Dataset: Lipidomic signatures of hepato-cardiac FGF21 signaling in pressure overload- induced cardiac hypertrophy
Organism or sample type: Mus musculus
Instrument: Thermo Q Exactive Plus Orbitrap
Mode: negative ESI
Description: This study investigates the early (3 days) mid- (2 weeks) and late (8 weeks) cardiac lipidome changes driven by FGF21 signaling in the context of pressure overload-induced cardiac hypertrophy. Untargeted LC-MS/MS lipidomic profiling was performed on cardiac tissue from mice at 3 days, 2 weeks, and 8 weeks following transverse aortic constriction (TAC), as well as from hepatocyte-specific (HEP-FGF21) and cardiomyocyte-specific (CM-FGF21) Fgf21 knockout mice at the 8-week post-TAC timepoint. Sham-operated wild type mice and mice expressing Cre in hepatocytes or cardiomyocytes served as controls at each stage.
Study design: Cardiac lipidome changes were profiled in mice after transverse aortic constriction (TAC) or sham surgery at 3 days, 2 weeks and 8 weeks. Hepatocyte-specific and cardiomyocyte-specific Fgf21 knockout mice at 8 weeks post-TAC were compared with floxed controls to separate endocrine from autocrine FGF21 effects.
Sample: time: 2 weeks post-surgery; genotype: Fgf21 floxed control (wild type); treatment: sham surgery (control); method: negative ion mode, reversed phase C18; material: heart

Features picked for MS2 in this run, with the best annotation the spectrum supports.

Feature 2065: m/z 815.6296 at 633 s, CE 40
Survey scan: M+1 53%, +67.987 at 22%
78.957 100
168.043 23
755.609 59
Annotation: Level 3: SM 39:2;O2 | C44H87N2O6P | [M+HCOO]-. Only the total of carbons and double bonds is known.
Annotated peaks: 168.043 C4H11NO4P-

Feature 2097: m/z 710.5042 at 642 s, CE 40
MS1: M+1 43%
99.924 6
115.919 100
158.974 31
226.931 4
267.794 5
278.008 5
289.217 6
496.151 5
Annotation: Unassigned.

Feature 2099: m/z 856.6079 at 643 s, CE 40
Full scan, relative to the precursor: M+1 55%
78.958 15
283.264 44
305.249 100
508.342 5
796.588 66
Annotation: [M+HCOO]- of PC 18:0_20:3, C46H86NO8P (rule-based lipid annotation).
Annotated peaks: 508.342 C25H51NO7P-; 305.249 C20H33O2-; 283.264 C18H35O2-

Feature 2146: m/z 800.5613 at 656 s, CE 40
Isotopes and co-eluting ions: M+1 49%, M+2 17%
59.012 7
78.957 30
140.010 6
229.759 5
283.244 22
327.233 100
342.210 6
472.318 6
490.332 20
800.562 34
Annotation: C47H79NO7P-; most likely C47H80NO7P as [M-H]-. No structure assigned. Likely class: Glycerophospholipids. (p = 0.97).
Annotated peaks: 800.562 precursor; 490.332 C32H44NO3-; 472.318 C25H47NO5P-; 327.233 C22H31O2-; 283.244 C21H31-

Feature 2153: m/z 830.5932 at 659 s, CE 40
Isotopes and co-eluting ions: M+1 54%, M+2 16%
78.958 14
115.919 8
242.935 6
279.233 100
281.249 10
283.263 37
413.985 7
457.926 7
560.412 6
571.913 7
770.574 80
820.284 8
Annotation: Head-group and chain ions give phosphatidylcholine: PC 18:0_18:2, C44H84NO8P, [M+HCOO]-. Double-bond positions are not determined.
Annotated peaks: 283.263 C18H35O2-; 279.233 C18H31O2-

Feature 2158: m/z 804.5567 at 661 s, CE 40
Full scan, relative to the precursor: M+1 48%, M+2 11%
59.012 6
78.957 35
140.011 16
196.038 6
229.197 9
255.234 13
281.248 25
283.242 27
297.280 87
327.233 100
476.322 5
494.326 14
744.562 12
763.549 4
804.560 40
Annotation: Head-group and chain ions give phosphatidylethanolamine: PE 19:0_22:6, C46H80NO8P, [M-H]-.
Annotated peaks: 804.560 precursor; 327.233 C22H31O2-; 297.280 C19H37O2-; 283.242 C21H31-; 281.248 C18H33O2-; 196.038 C5H11NO5P-; 140.011 C6H4O4-•

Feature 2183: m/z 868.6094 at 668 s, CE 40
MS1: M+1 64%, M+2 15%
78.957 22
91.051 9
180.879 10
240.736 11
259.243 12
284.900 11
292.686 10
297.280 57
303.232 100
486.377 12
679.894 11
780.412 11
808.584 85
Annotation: [M+HCOO]- of PC 19:0_20:4, C47H86NO8P (rule-based lipid annotation).
Annotated peaks: 808.584 C46H83NO8P- loss of C2H4O2; 303.232 C20H31O2-; 297.280 C19H37O2-; 259.243 C19H31-

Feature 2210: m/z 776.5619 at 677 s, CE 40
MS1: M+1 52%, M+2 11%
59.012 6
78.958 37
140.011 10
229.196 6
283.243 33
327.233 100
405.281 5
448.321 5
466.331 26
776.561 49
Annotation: C45H79NO7P-; most likely C45H80NO7P as [M-H]-. No structure assigned. Likely class: Glycerophospholipids. (p = 1.00).
Annotated peaks: 776.561 precursor; 466.331 C23H49NO6P-; 448.321 C23H47NO5P-; 405.281 C28H37O2-; 327.233 C22H31O2-; 283.243 C21H31-; 229.196 C17H25-

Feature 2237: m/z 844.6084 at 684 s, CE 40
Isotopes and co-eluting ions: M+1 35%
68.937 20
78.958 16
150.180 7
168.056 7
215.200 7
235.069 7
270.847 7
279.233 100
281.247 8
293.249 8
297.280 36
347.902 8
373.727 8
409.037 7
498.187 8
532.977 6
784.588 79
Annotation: phosphatidylcholine; PC 18:2_19:0; C45H86NO8P; [M+HCOO]-. Double-bond positions are not determined.
Annotated peaks: 297.280 C19H37O2-; 293.249 C19H33O2-; 279.233 C18H31O2-

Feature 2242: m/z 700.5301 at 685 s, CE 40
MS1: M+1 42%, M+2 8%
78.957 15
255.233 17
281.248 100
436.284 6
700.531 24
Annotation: C39H75NO7P-; most likely C39H76NO7P as [M-H]-. No structure assigned. Likely class: Glycerophospholipids. (p = 0.99).
Annotated peaks: 700.531 precursor; 436.284 C21H43NO6P-; 281.248 C18H33O2-; 255.233 C16H31O2-

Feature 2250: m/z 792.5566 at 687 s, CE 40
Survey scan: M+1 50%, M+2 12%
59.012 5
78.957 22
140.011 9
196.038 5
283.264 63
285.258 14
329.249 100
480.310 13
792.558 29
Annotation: [M-H]- of PE 18:0_22:5, C45H80NO8P (rule-based lipid annotation).
Annotated peaks: 792.558 precursor; 480.310 C23H47NO7P-; 329.249 C22H33O2-; 285.258 C21H33-; 283.264 C18H35O2-; 196.038 C5H11NO5P-; 140.011 C2H7NO4P-

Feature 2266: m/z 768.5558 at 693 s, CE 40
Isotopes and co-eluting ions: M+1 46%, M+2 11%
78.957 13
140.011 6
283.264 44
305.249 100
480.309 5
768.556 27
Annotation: phosphatidylethanolamine; PE 18:0_20:3; C43H80NO8P; [M-H]-.
Annotated peaks: 768.556 precursor; 480.309 C23H47NO7P-; 305.249 C20H33O2-; 283.264 C18H35O2-

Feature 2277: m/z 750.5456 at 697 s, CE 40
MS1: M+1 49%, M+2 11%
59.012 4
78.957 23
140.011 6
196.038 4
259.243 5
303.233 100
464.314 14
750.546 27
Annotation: C43H77NO7P-; most likely C43H78NO7P as [M-H]-. No structure assigned. Likely class: Glycerophospholipids. (p = 1.00).
Annotated peaks: 750.546 precursor; 464.314 C23H47NO6P-; 303.233 C20H31O2-; 259.243 C19H31-; 196.038 C5H11NO5P-; 140.011 C2H7NO4P-

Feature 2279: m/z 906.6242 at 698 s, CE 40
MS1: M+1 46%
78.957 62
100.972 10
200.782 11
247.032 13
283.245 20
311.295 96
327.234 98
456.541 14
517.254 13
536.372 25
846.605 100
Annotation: Level 3: PC 20:0_22:6 | C50H88NO8P | [M+HCOO]-.
Annotated peaks: 311.295 C20H39O2-

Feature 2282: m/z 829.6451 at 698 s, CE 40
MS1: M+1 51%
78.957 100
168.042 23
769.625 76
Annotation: sphingomyelin; SM 40:2;O2; C45H89N2O6P; [M+HCOO]-.
Annotated peaks: 769.625 C44H86N2O6P- loss of C2H4O2; 168.042 C4H11NO4P-

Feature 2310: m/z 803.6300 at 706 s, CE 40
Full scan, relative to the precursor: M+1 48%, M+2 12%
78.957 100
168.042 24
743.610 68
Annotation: SM 38:1;O2, C43H87N2O6P, [M+HCOO]-; sphingomyelin by its class-specific fragments. Sum composition; the individual chains are not resolved.
Annotated peaks: 168.042 C4H11NO4P-

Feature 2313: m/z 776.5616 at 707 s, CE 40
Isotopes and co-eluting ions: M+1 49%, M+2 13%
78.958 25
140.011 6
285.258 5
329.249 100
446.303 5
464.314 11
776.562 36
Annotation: C45H79NO7P-; most likely C45H80NO7P as [M-H]-. No structure assigned. Likely class: Glycerophospholipids. (p = 1.00).
Annotated peaks: 776.562 precursor; 464.314 C23H47NO6P-; 446.303 C23H45NO5P-; 329.249 C22H33O2-; 285.258 C21H33-; 140.011 C2H7NO4P-

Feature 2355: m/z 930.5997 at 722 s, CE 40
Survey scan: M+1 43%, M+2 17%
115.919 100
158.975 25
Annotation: Unknown.

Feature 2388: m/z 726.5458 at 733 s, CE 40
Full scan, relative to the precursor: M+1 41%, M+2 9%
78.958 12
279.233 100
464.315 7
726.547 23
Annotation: C41H77NO7P-; most likely C41H78NO7P as [M-H]-. No structure assigned. Likely class: Glycerophospholipids. (p = 0.99).
Annotated peaks: 726.547 precursor; 464.315 C23H47NO6P-; 279.233 C18H31O2-

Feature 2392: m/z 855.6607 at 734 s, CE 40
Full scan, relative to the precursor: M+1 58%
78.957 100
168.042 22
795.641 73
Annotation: Fragments are those of a sphingomyelin. Mass fits SM 42:3;O2, C47H91N2O6P, as [M+HCOO]-.
Annotated peaks: 168.042 C4H11NO4P-

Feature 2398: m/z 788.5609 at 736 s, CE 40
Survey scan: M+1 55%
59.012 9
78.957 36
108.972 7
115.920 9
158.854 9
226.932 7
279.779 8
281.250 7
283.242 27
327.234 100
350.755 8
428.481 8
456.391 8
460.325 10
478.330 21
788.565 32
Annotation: C46H79NO7P-; most likely C46H80NO7P as [M-H]-. No structure assigned. Likely class: Glycerophospholipids. (p = 0.90).
Annotated peaks: 788.565 precursor; 478.330 C24H49NO6P-; 283.242 C21H31-

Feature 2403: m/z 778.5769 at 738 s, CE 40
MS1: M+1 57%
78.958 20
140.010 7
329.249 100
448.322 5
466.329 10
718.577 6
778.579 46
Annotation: C45H81NO7P-; most likely C45H82NO7P as [M-H]-. No structure assigned. (p = 0.99).
Annotated peaks: 778.579 precursor; 466.329 C23H49NO6P-; 329.249 C22H33O2-
